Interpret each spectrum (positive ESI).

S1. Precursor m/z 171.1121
#1 (84.0453, 2) C4H6NO+ (C4H9NO lost)
#2 (86.0956, 12) C5H12N+ (C3H3NO2 lost)
#3 (87.0532, 4)
#4 (96.0812, 1) C6H10N+ (C2H5NO2 lost)
#5 (97.0627, 2)
#6 (98.0980, 3)
#7 (108.0799, 1) C7H10N+ (CH5NO2 lost)
#8 (111.0332, 1)
#9 (114.0434, 1)
#10 (114.0902, 10) C6H12NO+ (C2H3NO lost)
#11 (114.1129, 3)
#12 (115.0478, 1)
#13 (126.0910, 12) C7H12NO+ (CH3NO lost)
#14 (127.0927, 1)
#15 (131.9975, 1)
#16 (141.1007, 1) C7H13N2O+ (CH2O lost)
#17 (142.1039, 5)
#18 (143.0044, 1)
#19 (143.1186, 5) C7H15N2O+ (CO lost)
#20 (148.0187, 1)
#21 (154.0850, 1) C8H12NO2+ (NH3 lost)
#22 (171.1122, 100) C8H15N2O2+ precursor
Result: Likely formula C8H14N2O2 ([M+H]+, ion C8H15N2O2+). Class: Carboxylic acids and derivatives. tR 1.1 min.
Ranked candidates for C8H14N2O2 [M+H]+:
- 35% 3-(2-methylpropyl)piperazine-2,5-dione, CC(C)CC1NC(=O)CNC1=O
- 15% CCC(C)C1NC(=O)CNC1=O
- 50% something else

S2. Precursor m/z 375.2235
#1 (86.0959, 100) C5H12N+
#2 (116.0703, 8) C5H10NO2+
#3 (129.1009, 51) C6H13N2O+
#4 (136.0739, 12)
#5 (143.1159, 7)
#6 (157.0967, 36) C7H13N2O2+
#7 (171.1125, 61) C8H15N2O2+
#8 (199.1428, 7) C10H19N2O2+ (C6H12N2O4 lost)
#9 (199.1818, 17)
#10 (205.1178, 55) C8H17N2O4+ (C8H14N2O2 lost)
#11 (225.1599, 14) C12H21N2O2+ (C4H10N2O4 lost)
#12 (227.1743, 12) C12H23N2O2+ (C4H8N2O4 lost)
#13 (233.1285, 24) C13H17N2O2+ (C3H14N2O4 lost)
#14 (234.1297, 7)
#15 (242.1857, 13) C12H24N3O2+ (C4H7NO4 lost)
#16 (244.1295, 8) C10H18N3O4+ (C6H13NO2 lost)
#17 (261.1219, 15) C14H17N2O3+ (C2H14N2O3 lost)
#18 (262.1377, 28) C10H20N3O5+ (C6H11NO lost)
#19 (270.1805, 47) C13H24N3O3+ (C3H7NO3 lost)
#20 (271.1794, 9)
#21 (279.1317, 10) C14H19N2O4+ (C2H12N2O2 lost)
#22 (375.2224, 19) C16H31N4O6+ precursor
Result: Likely formula C16H30N4O6 ([M+H]+, ion C16H31N4O6+). Class: Polypeptides. tR 1.1 min.

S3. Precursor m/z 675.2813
#1 (102.0527, 3)
#2 (155.0806, 3)
#3 (157.0954, 5)
#4 (181.0596, 4) C8H9N2O3+
#5 (185.0914, 9) C8H13N2O3+
#6 (199.0701, 8) C8H11N2O4+
#7 (217.0797, 11)
#8 (227.0635, 5)
#9 (235.0896, 12)
#10 (245.0742, 10)
#11 (314.1320, 2)
#12 (332.1440, 100)
#13 (333.1462, 14)
#14 (334.1487, 3)
#15 (344.1439, 5)
#16 (431.2097, 4)
#17 (441.1977, 2)
#18 (675.2840, 13) C27H43N6O14+ precursor
Result: Likely formula C27H42N6O14 ([M+H]+, ion C27H43N6O14+). tR 1.1 min.

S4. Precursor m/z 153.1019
#1 (78.0330, 1)
#2 (97.0761, 1)
#3 (107.0609, 2) C6H7N2+ (C2H6O lost)
#4 (108.0646, 2)
#5 (110.0851, 1)
#6 (111.0808, 1) C7H11O+ (CH2N2 lost)
#7 (112.0079, 1)
#8 (120.0747, 1)
#9 (122.0283, 1)
#10 (122.0911, 2)
#11 (123.0908, 28) C7H11N2+ (CH2O lost)
#12 (124.0931, 2)
#13 (125.0717, 1) C6H9N2O+ (C2H4 lost)
#14 (127.0908, 1)
#15 (129.0224, 1)
#16 (135.0481, 1)
#17 (135.0907, 22) C8H11N2+ (H2O lost)
#18 (136.0927, 1)
#19 (153.1019, 100) C8H13N2O+ precursor
Result: Likely formula C8H12N2O ([M+H]+, ion C8H13N2O+). tR 1.1 min.
Ranked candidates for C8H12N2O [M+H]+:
- 30% 2-(3,6-dimethylpyrazin-2-yl)ethanol, Cc1cnc(C)c(CCO)n1
- 7% 2-(5,6-dimethylpyrazin-2-yl)ethanol, Cc1ncc(CCO)nc1C
- 6% Cc1cnc(CCO)c(C)n1 (in silico)
- 57% something else

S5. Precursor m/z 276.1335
#1 (84.0434, 17) C4H6NO+ (C10H12N2O2 lost)
#2 (84.0793, 3)
#3 (86.0951, 7) C5H12N+ (C9H6N2O3 lost)
#4 (91.0522, 3)
#5 (103.0526, 3)
#6 (110.0704, 2)
#7 (120.0797, 100) C8H10N+ (C6H8N2O3 lost)
#8 (121.0838, 4)
#9 (136.0752, 2)
#10 (156.0756, 2)
#11 (186.0875, 9) C7H12N3O3+ (C7H6 lost)
#12 (231.1125, 43) C13H15N2O2+ (CH3NO lost)
#13 (232.1172, 7)
#14 (259.1072, 56) C14H15N2O3+ (NH3 lost)
#15 (260.1085, 12)
#16 (276.1311, 3) C14H18N3O3+ precursor
Result: The ion is C14H18N3O3+. tR 1.2 min.
Ranked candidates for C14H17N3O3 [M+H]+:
- 30% Cyclo(S-Phe-S-Gln), NC(=O)CCC1NC(=O)C(Cc2ccccc2)NC1=O
- 70% something else

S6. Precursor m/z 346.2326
#1 (84.0432, 7) C4H6NO+
#2 (84.0806, 4)
#3 (86.0957, 100) C5H12N+
#4 (87.0989, 7)
#5 (102.0536, 6) C4H8NO2+
#6 (110.0688, 5)
#7 (116.0709, 6) C5H10NO2+
#8 (118.0861, 3)
#9 (127.0878, 3)
#10 (129.1017, 5) C6H13N2O+
#11 (183.1152, 5) C14H15+ (C2H17N3O5 lost)
#12 (199.1494, 4)
#13 (199.1801, 79) C11H23N2O+ (C5H9NO4 lost)
#14 (200.1831, 8)
#15 (201.1237, 12) C9H17N2O3+ (C7H15NO2 lost)
#16 (227.1743, 36) C12H23N2O2+ (C4H9NO3 lost)
#17 (228.1788, 9)
#18 (229.1166, 23) C10H17N2O4+ (C6H15NO lost)
#19 (233.1487, 16) C10H21N2O4+ (C6H11NO lost)
#20 (247.1271, 4) C10H19N2O5+ (C6H13N lost)
#21 (283.1664, 4) C14H23N2O4+ (C2H9NO lost)
#22 (341.2194, 16)
Result: Likely formula C16H31N3O5 ([M+H]+, ion C16H32N3O5+). tR 1.2 min.

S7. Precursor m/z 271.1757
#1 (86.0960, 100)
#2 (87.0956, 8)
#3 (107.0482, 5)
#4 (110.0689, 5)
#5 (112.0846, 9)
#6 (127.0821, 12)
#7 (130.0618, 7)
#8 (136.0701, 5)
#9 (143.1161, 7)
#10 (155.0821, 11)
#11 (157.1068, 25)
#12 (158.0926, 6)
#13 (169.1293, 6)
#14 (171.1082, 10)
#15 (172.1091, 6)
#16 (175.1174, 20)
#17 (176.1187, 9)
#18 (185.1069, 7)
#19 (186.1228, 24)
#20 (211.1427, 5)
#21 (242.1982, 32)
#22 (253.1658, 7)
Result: Unknown. tR 1.3 min.

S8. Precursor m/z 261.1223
#1 (84.0798, 1)
#2 (86.0949, 5)
#3 (91.0535, 2) C7H7+ (C7H10N2O3 lost)
#4 (98.0602, 2) C5H8NO+ (C9H9NO2 lost)
#5 (104.0516, 5)
#6 (107.0478, 35) C7H7O+ (C7H10N2O2 lost)
#7 (108.0505, 2)
#8 (113.0692, 4)
#9 (119.0497, 4) C8H7O+ (C6H10N2O2 lost)
#10 (136.0744, 38) C8H10NO+ (C6H7NO2 lost)
#11 (137.0756, 3)
#12 (147.0428, 4) C9H7O2+ (C5H10N2O lost)
#13 (147.1105, 1)
#14 (153.0645, 2) C7H9N2O2+ (C7H8O lost)
#15 (154.0725, 12) C7H10N2O2+•
#16 (155.0806, 16) C7H11N2O2+ (C7H6O lost)
#17 (156.0868, 2)
#18 (157.1314, 4)
#19 (188.1063, 4) C12H14NO+ (C2H3NO2 lost)
#20 (233.1280, 7) C13H17N2O2+ (CO lost)
#21 (244.1631, 2)
#22 (261.1220, 100) C14H17N2O3+ precursor
Result: Formula C14H16N2O3, ion [M+H]+. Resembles cyclo(tyrosyl-prolyl) (O=C1C(Cc2ccc(O)cc2)N=C(O)C2CCCN12) but not peak for peak; possibly an isomer. tR 1.4 min.

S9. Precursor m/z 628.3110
#1 (84.0794, 3) C5H10N+
#2 (101.1068, 1)
#3 (104.0515, 13) C4H10NS+
#4 (105.0548, 1)
#5 (129.1015, 5) C6H13N2O+
#6 (130.0851, 3) C6H12NO2+
#7 (141.1021, 1) C7H13N2O+
#8 (147.1113, 7)
#9 (155.0803, 1) C7H11N2O2+
#10 (183.0738, 1)
#11 (226.1548, 4) C11H20N3O2+
#12 (227.1387, 1)
#13 (238.1176, 1) C11H16N3O3+
#14 (244.1645, 21) C11H22N3O3+
#15 (245.1654, 3)
#16 (286.1231, 1)
#17 (314.1159, 5)
#18 (315.1187, 1)
#19 (315.1999, 1)
#20 (385.1528, 1) C16H25N4O5S+
#21 (626.3636, 1)
#22 (628.3105, 100) C27H46N7O8S+ precursor
Result: Likely formula C27H45N7O8S ([M+H]+, ion C27H46N7O8S+). tR 1.4 min.
Ranked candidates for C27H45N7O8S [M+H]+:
- 20% CSCCC(NC(=O)C(C)NC(=O)C1CCC(=O)N1)C(=O)NC(C)C(=O)N1CCCC1C(=O)NC(CCCCN)C(=O)O (in silico)
- 80% something else

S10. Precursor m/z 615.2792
#1 (84.0797, 5) C5H10N+
#2 (116.0699, 2)
#3 (129.1008, 20)
#4 (150.0576, 4) C5H12NO2S+
#5 (181.0961, 5) C9H13N2O2+
#6 (195.1126, 2)
#7 (205.0986, 3)
#8 (209.0917, 4) C10H13N2O3+
#9 (222.1225, 8) C11H16N3O2+
#10 (240.1337, 8) C11H18N3O3+
#11 (247.1098, 56)
#12 (248.1136, 6)
#13 (249.1071, 2)
#14 (286.1371, 4)
#15 (351.1639, 4)
#16 (358.1412, 3)
#17 (360.6827, 2)
#18 (369.1756, 12) C16H25N4O6+
#19 (376.1495, 4)
#20 (466.2262, 3)
#21 (597.2674, 2)
#22 (615.2786, 100) C26H43N6O9S+ precursor
Result: Likely formula C26H42N6O9S ([M+H]+, ion C26H43N6O9S+). tR 1.4 min.
Ranked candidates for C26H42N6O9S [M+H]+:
- 23% CSCCC(NC(=O)C1CCCN1C(=O)C(CCC(=O)O)NC(=O)C(CCCCN)NC(=O)C1CCC(=O)N1)C(=O)O (in silico)
- 77% something else

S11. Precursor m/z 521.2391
#1 (107.0483, 7) C7H7O+
#2 (136.0751, 19) C8H10NO+
#3 (147.0429, 3)
#4 (154.0732, 4)
#5 (155.0804, 9) C7H11N2O2+
#6 (188.1031, 2)
#7 (233.1279, 4)
#8 (261.1227, 100) C14H17N2O3+
#9 (262.1252, 16)
#10 (263.1349, 2)
Result: The ion is C28H33N4O6+. Class: Carboxylic acids and derivatives. tR 1.4 min.

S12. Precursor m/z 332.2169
#1 (84.0459, 3)
#2 (84.0787, 3)
#3 (86.0950, 31) C5H12N+
#4 (101.0693, 4)
#5 (110.0711, 4)
#6 (118.0863, 3)
#7 (120.0791, 3)
#8 (124.1127, 3)
#9 (142.1226, 9) C8H16NO+ (C7H14N2O4 lost)
#10 (143.1160, 5)
#11 (144.0776, 3)
#12 (159.0884, 3)
#13 (170.0608, 3)
#14 (187.1431, 100) C9H19N2O2+ (C6H11NO3 lost)
#15 (188.0681, 6)
#16 (188.1468, 7)
#17 (197.1262, 3)
#18 (205.0988, 3)
#19 (215.1387, 30) C10H19N2O3+ (C5H11NO2 lost)
#20 (244.1578, 3)
#21 (270.1201, 4)
#22 (316.1273, 3)
Result: Likely formula C15H29N3O5 ([M+H]+, ion C15H30N3O5+). tR 1.5 min.
Ranked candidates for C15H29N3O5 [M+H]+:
- 16% Thr-Leu-Val, CC(C)CC(NC(=O)C(N)C(C)O)C(=O)NC(C(=O)O)C(C)C
- 11% Thr-Ile-Val, CCC(C)C(NC(=O)C(N)C(C)O)C(=O)NC(C(=O)O)C(C)C
- 73% something else

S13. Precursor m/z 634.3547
#1 (84.0801, 7) C5H10N+
#2 (129.1010, 34) C6H13N2O+
#3 (130.0486, 6) C5H8NO3+
#4 (136.0746, 12) C8H10NO+
#5 (147.0754, 18) C5H11N2O3+
#6 (181.0964, 3)
#7 (210.1596, 4)
#8 (227.1010, 5) C10H15N2O4+
#9 (244.1283, 100)
#10 (245.1308, 11)
#11 (256.1658, 9) C12H22N3O3+
#12 (275.1363, 3)
#13 (292.1645, 10) C15H22N3O3+
#14 (343.1967, 10) C15H27N4O5+
#15 (344.1979, 2)
#16 (391.2339, 19)
#17 (392.2370, 4)
#18 (634.3546, 95) C30H48N7O8+ precursor
Result: Likely formula C30H47N7O8 ([M+H]+, ion C30H48N7O8+). tR 1.5 min.
Ranked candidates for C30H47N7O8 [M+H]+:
- 21% CC(C)C(NC(=O)C(CCCCN)NC(=O)C(N)Cc1ccc(O)cc1)C(=O)N1CCCC1C(=O)NC(CCC(N)=O)C(=O)O (in silico)
- 4% CC(C)C(NC(=O)C(Cc1ccc(O)cc1)NC(=O)C(N)CCCCN)C(=O)N1CCCC1C(=O)NC(CCC(N)=O)C(=O)O (in silico)
- 75% something else

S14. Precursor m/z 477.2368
#1 (124.0381, 3)
#2 (150.0539, 11) C8H8NO2+
#3 (151.0614, 14) C6H7N4O+
#4 (157.0962, 9) C7H13N2O2+
#5 (168.0643, 7) C8H10NO3+
#6 (205.0605, 2)
#7 (214.0529, 21) C9H12NO3S+
#8 (215.0567, 3)
#9 (229.1535, 100) C11H21N2O3+
#10 (230.1136, 8) C9H16N3O4+
#11 (230.1569, 11)
#12 (249.0899, 41)
#13 (250.0932, 4)
#14 (251.0834, 2)
#15 (283.1024, 5) C11H15N4O5+ (C9H22O2S lost)
#16 (376.1900, 3)
#17 (477.2349, 5) C20H37N4O7S+ precursor
Result: Likely formula C20H36N4O7S ([M+H]+, ion C20H37N4O7S+). tR 1.5 min.
Ranked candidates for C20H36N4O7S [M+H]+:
- 8% CCC(C)C(NC(=O)C1CCCN1C(=O)C(CCS(C)=O)NC(=O)C(N)C(C)O)C(=O)O (in silico)
- 3% CC(C)CC(NC(=O)C1CCCN1C(=O)C(CCS(C)=O)NC(=O)C(N)C(C)O)C(=O)O (in silico)
- 89% something else

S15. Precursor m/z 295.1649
#1 (91.0528, 11) C7H7+
#2 (119.0487, 10) C8H7O+ (C7H16N2O3 lost)
#3 (121.0630, 3)
#4 (136.0746, 100) C8H10NO+ (C7H13NO3 lost)
#5 (137.0781, 10)
#6 (249.1587, 2) C14H21N2O2+ (CH2O2 lost)
#7 (295.1663, 5) C15H23N2O4+ precursor
Result: [M+H]+, C15H22N2O4, C(=O)(O)C(CC(C)C)NC(=O)C(N)Cc1ccc(O)cc1, H-Tyr-Leu-OH [level 2] Alternative with the same formula: H-Tyr-Ile-OH (CCC(C)C(NC(=O)C(N)Cc1ccc(O)cc1)C(=O)O). tR 1.6 min.

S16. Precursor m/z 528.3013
#1 (86.0970, 7) C5H12N+
#2 (166.0852, 8) C9H12NO2+
#3 (171.1110, 8)
#4 (183.1483, 56) C10H19N2O+
#5 (199.1094, 7)
#6 (211.1446, 29) C11H19N2O2+
#7 (217.1177, 89) C9H17N2O4+
#8 (218.1174, 7) C13H16NO2+
#9 (244.1655, 8) C11H22N3O3+
#10 (265.1537, 17) C14H21N2O3+
#11 (266.1553, 6)
#12 (268.1663, 6)
#13 (300.1535, 8) C13H22N3O5+
#14 (312.1918, 83) C15H26N3O4+
#15 (313.1935, 11)
#16 (318.1652, 63) C13H24N3O6+
#17 (319.1655, 9) C17H23N2O4+
#18 (341.2169, 20)
#19 (342.2205, 5)
#20 (510.2870, 7) C24H40N5O7+ (H2O lost)
#21 (525.3403, 12)
#22 (528.3026, 100) C24H42N5O8+ precursor
Result: Likely formula C24H41N5O8 ([M+H]+, ion C24H42N5O8+). tR 1.6 min.
Ranked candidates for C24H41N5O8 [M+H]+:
- 8% CCC(C)C(NC(=O)C1CCCN1)C(=O)NC(C(=O)N1CCCC1C(=O)NC(C(=O)O)C(C)O)C(C)O (in silico)
- 5% CC(C)CC(NC(=O)C1CCCN1)C(=O)NC(C(=O)N1CCCC1C(=O)NC(C(=O)O)C(C)O)C(C)O (in silico)
- 87% something else

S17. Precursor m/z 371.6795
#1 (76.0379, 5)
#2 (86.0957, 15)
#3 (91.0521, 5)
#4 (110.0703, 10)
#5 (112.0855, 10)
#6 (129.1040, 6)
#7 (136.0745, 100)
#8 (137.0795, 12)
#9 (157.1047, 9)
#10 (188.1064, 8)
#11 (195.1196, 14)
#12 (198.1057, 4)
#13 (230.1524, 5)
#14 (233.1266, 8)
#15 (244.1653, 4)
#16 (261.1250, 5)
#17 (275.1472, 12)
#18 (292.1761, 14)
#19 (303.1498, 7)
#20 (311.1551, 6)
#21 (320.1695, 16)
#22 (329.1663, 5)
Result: No annotation. tR 1.7 min.

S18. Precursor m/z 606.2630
#1 (84.0440, 22) C4H6NO+
#2 (86.0943, 24)
#3 (102.0553, 30) C4H8NO2+
#4 (132.1014, 31) C6H14NO2+
#5 (140.0745, 33)
#6 (197.1276, 39) C10H17N2O2+
#7 (203.1026, 51) C8H15N2O4+
#8 (217.0811, 48) C8H13N2O5+
#9 (227.0704, 21) C14H11O3+
#10 (231.1015, 67) C14H15O3+
#11 (243.1378, 22) C16H19O2+
#12 (244.1364, 23)
#13 (245.0780, 66)
#14 (261.1435, 49) C11H21N2O5+
#15 (346.1261, 45) C13H20N3O8+
#16 (358.1651, 29)
#17 (376.1742, 41) C20H26NO6+
#18 (475.1646, 87) C18H27N4O11+ (C6H13NO2 lost)
#19 (476.1696, 25)
#20 (588.2536, 35) C24H38N5O12+ (H2O lost)
#21 (603.3098, 21)
#22 (606.2578, 100) C24H40N5O13+ precursor
Result: Likely formula C24H39N5O13 ([M+H]+, ion C24H40N5O13+). tR 1.7 min.

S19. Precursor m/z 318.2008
#1 (86.0957, 67) C5H12N+
#2 (110.0703, 7) C5H8N3+
#3 (114.0890, 4)
#4 (120.0794, 7) C8H10N+ (C6H18N2O5 lost)
#5 (129.1040, 5)
#6 (130.0504, 8) C5H8NO3+ (C9H20N2O2 lost)
#7 (136.0757, 12) C8H10NO+ (C6H18N2O4 lost)
#8 (148.0607, 4) C5H10NO4+ (C9H18N2O lost)
#9 (159.1127, 100) C7H15N2O2+ (C7H13NO3 lost)
#10 (160.1151, 9)
#11 (171.1041, 5)
#12 (173.1297, 7)
#13 (187.1064, 31) C8H15N2O3+ (C6H13NO2 lost)
#14 (188.1110, 5)
#15 (199.1795, 34) C11H23N2O+ (C3H5NO4 lost)
#16 (200.1861, 10)
#17 (203.1393, 15) C9H19N2O3+ (C5H9NO2 lost)
#18 (207.0805, 6)
#19 (227.1060, 4)
#20 (227.1736, 11) C12H23N2O2+ (C2H5NO3 lost)
#21 (231.1675, 4)
#22 (244.1304, 6)
Result: Likely formula C14H27N3O5 ([M+H]+, ion C14H28N3O5+). Class: Carboxylic acids and derivatives. tR 1.8 min.
Ranked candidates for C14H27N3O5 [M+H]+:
- 6% Ser-Val-Leu, CC(C)CC(NC(=O)C(NC(=O)C(N)CO)C(C)C)C(=O)O
- 4% Ser-Val-Ile, CCC(C)C(NC(=O)C(NC(=O)C(N)CO)C(C)C)C(=O)O
- 90% something else

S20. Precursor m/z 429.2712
#1 (86.0957, 18) C5H12N+
#2 (199.1823, 16)
#3 (200.1868, 2)
#4 (203.1026, 100) C8H15N2O4+
#5 (204.1045, 7)
#6 (217.1178, 8) C9H17N2O4+
#7 (227.1748, 4)
#8 (245.1901, 3)
#9 (429.2703, 2) C20H37N4O6+ precursor
Result: Likely formula C20H36N4O6 ([M+H]+, ion C20H37N4O6+). tR 1.9 min.

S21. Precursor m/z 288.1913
#1 (84.0437, 6) C4H6NO+
#2 (86.0959, 100) C5H12N+
#3 (87.0981, 6)
#4 (106.0475, 5)
#5 (115.0876, 3)
#6 (116.0656, 6)
#7 (118.0865, 9) C5H12NO2+ (C8H14N2O2 lost)
#8 (120.0800, 12) C8H10N+ (C5H16N2O4 lost)
#9 (129.1008, 47) C6H13N2O+ (C7H13NO3 lost)
#10 (132.1026, 5) C6H14NO2+ (C7H12N2O2 lost)
#11 (143.1167, 16) C7H15N2O+ (C6H11NO3 lost)
#12 (144.1228, 4)
#13 (147.1130, 2)
#14 (157.0962, 10) C7H13N2O2+ (C6H13NO2 lost)
#15 (171.1120, 23) C8H15N2O2+ (C5H11NO2 lost)
#16 (172.1194, 3)
#17 (175.1076, 18) C7H15N2O3+ (C6H11NO lost)
#18 (176.1078, 2)
#19 (217.0823, 3)
#20 (238.1481, 2)
#21 (245.1286, 4)
#22 (288.1935, 5) C13H26N3O4+ precursor
Result: Likely formula C13H25N3O4 ([M+H]+, ion C13H26N3O4+). tR 1.9 min.
Ranked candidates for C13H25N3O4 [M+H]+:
- 10% Gly-Val-Leu, CC(C)CC(NC(=O)C(NC(=O)CN)C(C)C)C(=O)O
- 8% Gly-Leu-Val, CC(C)CC(NC(=O)CN)C(=O)NC(C(=O)O)C(C)C
- 7% Leu-Gly-Val, CC(C)CC(N)C(=O)NCC(=O)NC(C(=O)O)C(C)C
- 6% Gly-Ile-Val, CCC(C)C(NC(=O)CN)C(=O)NC(C(=O)O)C(C)C
- 5% Gly-Val-Ile, CCC(C)C(NC(=O)C(NC(=O)CN)C(C)C)C(=O)O
- 64% something else

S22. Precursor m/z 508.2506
#1 (83.0598, 2) C4H7N2+
#2 (86.0955, 10) C5H12N+
#3 (93.0445, 2)
#4 (110.0703, 51) C5H8N3+
#5 (111.0729, 3)
#6 (156.0758, 1)
#7 (169.0604, 1)
#8 (181.1078, 1)
#9 (209.1032, 2) C9H13N4O2+
#10 (227.1120, 15)
#11 (228.1180, 2)
#12 (391.2081, 8) C18H27N6O4+ (C4H7NO3 lost)
#13 (392.2137, 2)
#14 (419.2036, 13) C19H27N6O5+ (C3H7NO2 lost)
#15 (420.2057, 2)
#16 (437.2135, 2) C19H29N6O6+ (C3H5NO lost)
#17 (490.2389, 2) C22H32N7O6+ (H2O lost)
#18 (508.2505, 100) C22H34N7O7+ precursor
Result: Likely formula C22H33N7O7 ([M+H]+, ion C22H34N7O7+). tR 1.9 min.
Ranked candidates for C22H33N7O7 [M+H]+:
- 21% CCC(C)C(NC(=O)CNC(=O)C1CCC(=O)N1)C(=O)NC(Cc1cnc[nH]1)C(=O)NC(C)C(=O)O (in silico)
- 79% something else

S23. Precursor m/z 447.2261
#1 (86.0954, 54) C5H12N+
#2 (104.0519, 35) C4H10NS+
#3 (110.0707, 21) C5H8N3+
#4 (116.0682, 9)
#5 (129.1004, 9)
#6 (181.0964, 11) C9H13N2O2+
#7 (183.1481, 36) C10H19N2O+
#8 (201.1056, 29) C9H17N2OS+
#9 (211.1447, 23) C11H19N2O2+
#10 (219.1313, 14)
#11 (229.0986, 39) C10H17N2O2S+
#12 (230.1347, 8)
#13 (247.1096, 10) C10H19N2O3S+
#14 (316.1857, 84)
#15 (317.1876, 8)
#16 (342.1830, 53) C16H28N3O3S+ (C3H7NO3 lost)
#17 (366.2001, 20) C18H28N3O5+ (CH7NOS lost)
#18 (378.2058, 8) C16H32N3O5S+ (C3H3NO lost)
#19 (379.6821, 18)
#20 (396.2123, 13)
#21 (432.2384, 8)
#22 (447.2258, 100) C19H35N4O6S+ precursor
Result: Likely formula C19H34N4O6S ([M+H]+, ion C19H35N4O6S+). tR 2.1 min.
Ranked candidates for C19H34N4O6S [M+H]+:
- 8% CSCCC(N)C(=O)N1CCCC1C(=O)NC(CC(C)C)C(=O)NC(CO)C(=O)O (in silico)
- 7% CCC(C)C(NC(=O)C1CCCN1C(=O)C(N)CCSC)C(=O)NC(CO)C(=O)O (in silico)
- 85% something else

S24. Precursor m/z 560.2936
#1 (84.0802, 4)
#2 (86.0961, 16) C5H12N+
#3 (110.0706, 2)
#4 (129.1019, 9) C6H13N2O+
#5 (130.0498, 3)
#6 (140.0713, 7) C7H10NO2+
#7 (156.0747, 3)
#8 (157.1321, 5)
#9 (168.0659, 4)
#10 (185.0915, 5) C8H13N2O3+
#11 (199.1055, 2)
#12 (203.1026, 24) C8H15N2O4+
#13 (204.1074, 2)
#14 (217.1175, 100) C9H17N2O4+
#15 (218.1204, 10)
#16 (231.0975, 27) C9H15N2O5+
#17 (244.1269, 4) C10H18N3O4+
#18 (330.2034, 8)
#19 (344.1821, 11) C15H26N3O6+
#20 (345.1827, 3)
#21 (499.6052, 4)
#22 (560.2896, 6) C24H42N5O10+ precursor
Result: Likely formula C24H41N5O10 ([M+H]+, ion C24H42N5O10+). tR 2.3 min.
Ranked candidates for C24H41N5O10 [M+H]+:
- 12% CCC(C)C(NC(=O)C(CCC(=O)O)NC(=O)C(N)C(C)O)C(=O)N1CCCC1C(=O)NC(C(=O)O)C(C)O (in silico)
- 7% CC(C)CC(NC(=O)C(CCC(=O)O)NC(=O)C(N)C(C)O)C(=O)N1CCCC1C(=O)NC(C(=O)O)C(C)O (in silico)
- 81% something else

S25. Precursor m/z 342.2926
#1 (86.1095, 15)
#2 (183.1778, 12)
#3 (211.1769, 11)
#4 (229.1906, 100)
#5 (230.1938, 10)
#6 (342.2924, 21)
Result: No confident match or formula. tR 2.4 min.

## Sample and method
Instrument: maXis
Sample metadata: run type: blank; method: C18 reverse phase, positive ESI, maXis Impact HD
Title: HMP cultures full set
MassIVE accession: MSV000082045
